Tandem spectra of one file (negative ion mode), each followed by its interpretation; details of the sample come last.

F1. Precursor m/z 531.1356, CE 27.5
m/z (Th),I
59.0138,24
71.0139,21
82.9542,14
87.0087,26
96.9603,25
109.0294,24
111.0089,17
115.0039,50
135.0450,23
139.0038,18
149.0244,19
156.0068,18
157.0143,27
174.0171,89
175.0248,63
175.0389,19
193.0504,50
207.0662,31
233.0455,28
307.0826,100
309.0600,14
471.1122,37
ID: Ion formula C22H27O15-; adduct and structure open. (p = 0.94).
Peaks:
- 307.0826 = C15H15O7-
- 233.0455 = C12H9O5-
- 207.0662 = C11H11O4-
- 193.0504 = C10H9O4-
- 175.0248 = C6H7O6-
- 174.0171 = C6H6O6-•
- 157.0143 = C6H5O5-
- 156.0068 = C6H4O5-•
- 149.0244 = C8H5O3-
- 135.0450 = C8H7O2-
- 115.0039 = C4H3O4-
- 111.0089 = C5H3O3-
- 109.0294 = C6H5O2-
- 87.0087 = C3H3O3-
- 71.0139 = C3H3O2-
- 59.0138 = C2H3O2-

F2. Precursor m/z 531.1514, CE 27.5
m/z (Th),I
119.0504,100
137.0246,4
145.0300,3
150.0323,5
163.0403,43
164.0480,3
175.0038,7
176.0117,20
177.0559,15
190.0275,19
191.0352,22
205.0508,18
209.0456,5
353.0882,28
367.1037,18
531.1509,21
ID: Likely formula C26H28O12 ([M-H]-, ion C26H27O12-). (p = 0.99).
Peaks:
- 531.1509 = C26H27O12- (precursor)
- 367.1037 = C17H19O9-
- 353.0882 = C16H17O9-
- 209.0456 = C10H9O5-
- 205.0508 = C11H9O4-
- 191.0352 = C10H7O4-
- 190.0275 = C10H6O4-•
- 177.0559 = C10H9O3-
- 163.0403 = C9H7O3-
- 137.0246 = C7H5O3-
- 119.0504 = C8H7O-

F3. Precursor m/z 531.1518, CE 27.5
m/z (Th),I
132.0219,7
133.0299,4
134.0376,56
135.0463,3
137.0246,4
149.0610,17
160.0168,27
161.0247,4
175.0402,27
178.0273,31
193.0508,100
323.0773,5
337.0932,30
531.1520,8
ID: Ion formula C26H27O12-; adduct and structure open. Likely class: Cinnamic acids and derivatives. (p = 0.98).
Peaks:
- 531.1520 = C26H27O12- (precursor)
- 337.0932 = C16H17O8-
- 323.0773 = C15H15O8-
- 193.0508 = C10H9O4-
- 178.0273 = C9H6O4-•
- 175.0402 = C10H7O3-
- 149.0610 = C9H9O2-
- 134.0376 = C8H6O2-•

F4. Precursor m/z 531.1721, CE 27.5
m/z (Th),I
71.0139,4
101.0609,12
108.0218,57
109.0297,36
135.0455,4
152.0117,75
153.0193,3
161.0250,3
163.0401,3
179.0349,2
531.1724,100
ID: Ion formula C23H31O14-; adduct and structure open. Likely class: Organooxygen compounds. (p = 0.98).
Peaks:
- 531.1724 = C23H31O14- (precursor)
- 153.0193 = C7H5O4-
- 152.0117 = C7H4O4-•
- 135.0455 = C8H7O2-
- 109.0297 = C6H5O2-
- 108.0218 = C6H4O2-•
- 101.0609 = C5H9O2-
- 71.0139 = C3H3O2-

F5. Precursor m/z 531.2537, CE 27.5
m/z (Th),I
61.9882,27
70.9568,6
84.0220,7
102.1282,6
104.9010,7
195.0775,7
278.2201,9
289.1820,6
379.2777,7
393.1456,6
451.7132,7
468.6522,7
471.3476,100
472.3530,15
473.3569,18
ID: Unknown.
